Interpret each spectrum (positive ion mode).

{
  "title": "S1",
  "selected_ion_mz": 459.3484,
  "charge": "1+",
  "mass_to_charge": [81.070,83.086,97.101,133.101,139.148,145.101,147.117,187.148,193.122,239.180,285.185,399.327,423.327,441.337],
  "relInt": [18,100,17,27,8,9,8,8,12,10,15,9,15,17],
  "ion": ["C6H9+","C6H11+","C7H13+","C10H13+","C10H19+","C11H13+","C11H15+","C14H19+","C12H17O2+","C18H23+","C19H25O2+","C27H43O2+ loss of C2H4O2","C29H43O2+ loss of 2 H2O","C29H45O3+ loss of H2O"]
}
Best ion formula, uncertain: C29H47O4+. Another ion of the same compound would help confirm this. (p = 0.66). Elutes at 425 s.

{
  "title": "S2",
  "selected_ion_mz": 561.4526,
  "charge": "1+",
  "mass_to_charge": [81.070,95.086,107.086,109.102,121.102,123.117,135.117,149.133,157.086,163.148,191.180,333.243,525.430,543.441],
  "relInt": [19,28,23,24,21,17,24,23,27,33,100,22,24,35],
  "ion": ["C6H9+","C7H11+","C8H11+","C8H13+","C9H13+","C9H15+","C10H15+","C11H17+","","C12H19+","C14H23+","","C35H57O3+ loss of 2 H2O","C35H59O4+ loss of H2O"]
}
Level 3: related to the [M+H]+ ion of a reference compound, CC(=O)OC(C)(C)C1CCC(C)(C2CCC3(C)C2CCC2C4(C)CCC(O)C(C)(C)C4CCC23C)O1, with +C3H6O (+58.0419 Da). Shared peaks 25, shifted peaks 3. So [M+H]+ of C35H60O5. The link is tentative. Elutes at 428 s.

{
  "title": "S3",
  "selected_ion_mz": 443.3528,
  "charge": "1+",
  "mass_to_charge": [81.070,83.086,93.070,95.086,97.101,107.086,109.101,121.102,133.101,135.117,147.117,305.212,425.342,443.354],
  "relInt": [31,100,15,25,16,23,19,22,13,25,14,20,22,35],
  "ion": ["C6H9+","C6H11+","C7H9+","C7H11+","C7H13+","C8H11+","C8H13+","C9H13+","C10H13+","C10H15+","C11H15+","C19H29O3+","C29H45O2+ loss of H2O","C29H47O3+ (precursor)"]
}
Ion formula C29H47O3+; adduct and structure open. (p = 0.99). Elutes at 429 s.

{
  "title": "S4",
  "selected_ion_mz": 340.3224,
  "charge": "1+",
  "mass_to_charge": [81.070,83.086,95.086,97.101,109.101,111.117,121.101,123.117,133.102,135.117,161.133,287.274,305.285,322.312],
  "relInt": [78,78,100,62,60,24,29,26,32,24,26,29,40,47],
  "ion": ["C6H9+","C6H11+","C7H11+","C7H13+","C8H13+","C8H15+","C9H13+","C9H15+","C10H13+","C10H15+","C12H17+","C21H35+ loss of 2 H2O + NH3","C21H37O+ loss of H2O + NH3","C21H40NO+ loss of H2O"]
}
Ion formula C21H42NO2+; adduct and structure open. (p = 0.99). Elutes at 430 s.

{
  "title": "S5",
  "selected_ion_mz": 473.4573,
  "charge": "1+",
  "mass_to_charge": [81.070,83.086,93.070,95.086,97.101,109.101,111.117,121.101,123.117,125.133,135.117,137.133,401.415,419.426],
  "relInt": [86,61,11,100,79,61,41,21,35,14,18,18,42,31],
  "ion": ["C6H9+","C6H11+","C7H9+","C7H11+","C7H13+","C8H13+","C8H15+","C9H13+","C9H15+","C9H17+","C10H15+","C10H17+","C29H53+ loss of H8O4","C29H55O+ loss of 3 H2O"]
}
Ion C29H61O4+, likely [M+H]+ of C29H60O4; structure open. (p = 0.99). Elutes at 432 s.

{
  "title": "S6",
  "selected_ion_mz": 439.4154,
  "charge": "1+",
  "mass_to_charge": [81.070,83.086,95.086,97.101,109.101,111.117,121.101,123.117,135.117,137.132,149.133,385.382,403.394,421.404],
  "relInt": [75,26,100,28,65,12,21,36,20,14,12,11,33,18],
  "ion": ["C6H9+","C6H11+","C7H11+","C7H13+","C8H13+","C8H15+","C9H13+","C9H15+","C10H15+","C10H17+","C11H17+","C28H49+ loss of 3 H2O","C28H51O+ loss of 2 H2O","C28H53O2+ loss of H2O"]
}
Ion formula C28H55O3+; adduct and structure open. (p = 1.00). Elutes at 435 s.

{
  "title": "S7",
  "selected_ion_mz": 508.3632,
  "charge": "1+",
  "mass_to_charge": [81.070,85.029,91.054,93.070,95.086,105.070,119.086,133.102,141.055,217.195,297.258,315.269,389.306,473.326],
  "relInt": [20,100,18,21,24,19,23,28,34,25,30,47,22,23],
  "ion": ["C6H9+","C4H5O2+","C7H7+","C7H9+","C7H11+","C8H9+","C9H11+","C10H13+","C7H9O3+","C16H25+","C22H33+","C22H35O+","C25H41O3+","C29H45O5+ loss of H2O + NH3"]
}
Ion formula C29H50NO6+; adduct and structure open. (p = 0.94). Elutes at 439 s.

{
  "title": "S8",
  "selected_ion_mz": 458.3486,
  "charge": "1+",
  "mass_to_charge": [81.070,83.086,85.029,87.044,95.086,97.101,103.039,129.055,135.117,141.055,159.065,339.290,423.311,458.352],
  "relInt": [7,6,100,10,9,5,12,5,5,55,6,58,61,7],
  "ion": ["C6H9+","C6H11+","C4H5O2+","C4H7O2+","C7H11+","C7H13+","C4H7O3+","C6H9O3+","C10H15+","C7H9O3+","C7H11O4+","C21H39O3+","C25H43O5+ loss of H2O + NH3","C25H48NO6+ (precursor)"]
}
Ion C25H48NO6+, likely [M+NH4]+ of C25H44O6; structure open. Likely class: Glycerolipids. (p = 0.99). Elutes at 440 s.

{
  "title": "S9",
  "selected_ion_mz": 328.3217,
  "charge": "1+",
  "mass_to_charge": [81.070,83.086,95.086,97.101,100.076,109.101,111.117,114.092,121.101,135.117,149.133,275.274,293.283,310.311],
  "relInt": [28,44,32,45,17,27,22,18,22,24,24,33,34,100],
  "ion": ["C6H9+","C6H11+","C7H11+","C7H13+","C5H10NO+","C8H13+","C8H15+","C6H12NO+","C9H13+","C10H15+","C11H17+","C20H35+ loss of 2 H2O + NH3","C20H37O+ loss of H2O + NH3","C20H40NO+ loss of H2O"]
}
Ion formula C20H42NO2+; adduct and structure open. (p = 0.98). Elutes at 445 s.

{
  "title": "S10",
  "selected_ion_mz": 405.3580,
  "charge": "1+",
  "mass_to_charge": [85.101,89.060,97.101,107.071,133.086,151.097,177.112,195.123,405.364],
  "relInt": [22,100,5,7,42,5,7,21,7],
  "ion": ["C6H13+","","C7H13+","C4H11O3+","","C6H15O4+","","C8H19O5+",""]
}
Ion formula C23H49O5+; adduct and structure open. (p = 1.00). Elutes at 454 s.

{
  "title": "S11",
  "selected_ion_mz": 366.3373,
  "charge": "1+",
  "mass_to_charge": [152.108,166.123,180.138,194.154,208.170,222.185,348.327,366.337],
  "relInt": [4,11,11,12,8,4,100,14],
  "ion": ["C9H14NO+","C10H16NO+","C11H18NO+","C12H20NO+","C13H22NO+","C14H24NO+","C23H42NO+ loss of H2O","C23H44NO2+ (precursor)"]
}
Ion C23H44NO2+, likely [M+H]+ of C23H43NO2; structure open. (p = 0.93). Elutes at 459 s.

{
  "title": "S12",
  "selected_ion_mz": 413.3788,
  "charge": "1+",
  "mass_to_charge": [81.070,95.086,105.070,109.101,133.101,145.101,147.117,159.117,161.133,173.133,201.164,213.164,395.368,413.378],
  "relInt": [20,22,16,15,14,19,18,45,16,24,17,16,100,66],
  "ion": ["C6H9+","C7H11+","C8H9+","C8H13+","C10H13+","C11H13+","C11H15+","C12H15+","C12H17+","C13H17+","C15H21+","C16H21+","C29H47+ loss of H2O","C29H49O+ (precursor)"]
}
Ion formula C29H49O+; adduct and structure open. Likely class: Steroids and steroid derivatives. (p = 1.00). Elutes at 474 s.

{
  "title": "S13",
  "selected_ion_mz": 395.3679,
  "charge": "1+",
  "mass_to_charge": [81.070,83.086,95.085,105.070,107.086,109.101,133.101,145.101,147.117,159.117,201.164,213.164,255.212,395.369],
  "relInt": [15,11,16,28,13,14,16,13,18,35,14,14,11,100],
  "ion": ["C6H9+","C6H11+","C7H11+","C8H9+","C8H11+","C8H13+","C10H13+","C11H13+","C11H15+","C12H15+","C15H21+","C16H21+","C19H27+","C29H47+ (precursor)"]
}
Ion formula C29H47+; adduct and structure open. Likely class: Steroids and steroid derivatives. (p = 0.97). Elutes at 475 s.
Possible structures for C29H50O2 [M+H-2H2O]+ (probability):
Ikshusterol, CCC(CCC(C)C1CCC2C3C(O)C=C4CC(O)CCC4(C)C3CCC12C)C(C)C 9%
CCC(CCC(C)C1CCC2C3CC=C4CC(O)CCC4(C)C3CC(O)C12C)C(C)C 4%
none of these 87%

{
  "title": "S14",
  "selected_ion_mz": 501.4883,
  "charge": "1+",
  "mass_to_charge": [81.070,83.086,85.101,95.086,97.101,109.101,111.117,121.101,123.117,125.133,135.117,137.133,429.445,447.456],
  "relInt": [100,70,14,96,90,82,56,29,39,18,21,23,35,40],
  "ion": ["C6H9+","C6H11+","C6H13+","C7H11+","C7H13+","C8H13+","C8H15+","C9H13+","C9H15+","C9H17+","C10H15+","C10H17+","C31H57+ loss of H8O4","C31H59O+ loss of 3 H2O"]
}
Ion formula C31H65O4+; adduct and structure open. Likely class: Fatty Acyls. (p = 0.99). Elutes at 503 s.

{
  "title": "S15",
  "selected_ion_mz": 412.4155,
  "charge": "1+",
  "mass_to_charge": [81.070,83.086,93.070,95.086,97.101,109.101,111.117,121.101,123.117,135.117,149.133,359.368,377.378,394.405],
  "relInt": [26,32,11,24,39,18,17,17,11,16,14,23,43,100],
  "ion": ["C6H9+","C6H11+","C7H9+","C7H11+","C7H13+","C8H13+","C8H15+","C9H13+","C9H15+","C10H15+","C11H17+","C26H47+ loss of 2 H2O + NH3","C26H49O+ loss of H2O + NH3","C26H52NO+ loss of H2O"]
}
Ion C26H54NO2+, likely [M+H]+ of C26H53NO2; structure open. Likely class: Fatty Acyls. (p = 0.93). Elutes at 532 s.

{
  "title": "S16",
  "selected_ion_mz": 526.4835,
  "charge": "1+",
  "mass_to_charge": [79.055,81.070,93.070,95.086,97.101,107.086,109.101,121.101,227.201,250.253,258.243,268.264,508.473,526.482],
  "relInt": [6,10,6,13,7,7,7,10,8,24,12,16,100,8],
  "ion": ["C6H7+","C6H9+","C7H9+","C7H11+","C7H13+","C8H11+","C8H13+","C9H13+","C14H27O2+","C17H32N+","C15H32NO2+","C17H34NO+","C32H62NO3+ loss of H2O","C32H64NO4+ (precursor)"]
}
Ion formula C32H64NO4+; adduct and structure open. (p = 1.00). Elutes at 583 s.

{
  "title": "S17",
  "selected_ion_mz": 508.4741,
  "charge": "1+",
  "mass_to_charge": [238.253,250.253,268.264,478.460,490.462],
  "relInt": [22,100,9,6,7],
  "ion": ["C16H32N+","C17H32N+","C17H34NO+","C31H60NO2+ loss of CH2O","C32H60NO2+ loss of H2O"]
}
[M+H]+ of Cer 32:2;O2, C32H61NO3. (p = 0.93). Elutes at 597 s.

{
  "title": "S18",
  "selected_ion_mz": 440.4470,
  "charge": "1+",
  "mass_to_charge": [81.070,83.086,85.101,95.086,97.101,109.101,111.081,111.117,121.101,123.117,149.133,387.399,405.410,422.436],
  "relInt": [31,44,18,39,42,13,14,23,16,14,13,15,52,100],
  "ion": ["C6H9+","C6H11+","C6H13+","C7H11+","C7H13+","C8H13+","C7H11O+","C8H15+","C9H13+","C9H15+","C11H17+","C28H51+ loss of 2 H2O + NH3","C28H53O+ loss of H2O + NH3","C28H56NO+ loss of H2O"]
}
Ion C28H58NO2+, likely [M+H]+ of C28H57NO2; structure open. Likely class: Fatty Acyls. (p = 0.84). Elutes at 597 s.

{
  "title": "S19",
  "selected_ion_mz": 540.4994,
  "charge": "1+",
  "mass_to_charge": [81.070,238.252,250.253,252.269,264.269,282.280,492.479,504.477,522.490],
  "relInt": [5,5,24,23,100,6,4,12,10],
  "ion": ["C6H9+","C16H32N+","C17H32N+","C17H34N+","C18H34N+","C18H36NO+","C32H62NO2+ loss of CH4O2","C33H62NO2+ loss of 2 H2O","C33H64NO3+ loss of H2O"]
}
Ion formula C33H66NO4+; adduct and structure open. (p = 1.00). Elutes at 629 s.

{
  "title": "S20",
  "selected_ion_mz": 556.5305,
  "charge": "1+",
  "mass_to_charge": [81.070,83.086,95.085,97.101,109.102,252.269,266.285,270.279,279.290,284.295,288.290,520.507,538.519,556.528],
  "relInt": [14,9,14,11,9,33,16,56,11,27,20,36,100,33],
  "ion": ["C6H9+","C6H11+","C7H11+","C7H13+","C8H13+","C17H34N+","C18H36N+","C17H36NO+","","C18H38NO+","C17H38NO2+","","C34H68NO3+ loss of H2O","C34H70NO4+ (precursor)"]
}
Ion C34H70NO4+, likely [M+H]+ of C34H69NO4; structure open. Likely class: Sphingolipids. (p = 0.97). Elutes at 645 s.

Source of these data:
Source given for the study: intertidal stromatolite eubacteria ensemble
MS platform: Q Exactive
Study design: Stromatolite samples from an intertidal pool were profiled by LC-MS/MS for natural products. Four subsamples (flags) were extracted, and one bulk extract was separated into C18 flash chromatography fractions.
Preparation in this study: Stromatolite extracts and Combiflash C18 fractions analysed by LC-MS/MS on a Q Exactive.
This injection: setting: intertidal pool
Data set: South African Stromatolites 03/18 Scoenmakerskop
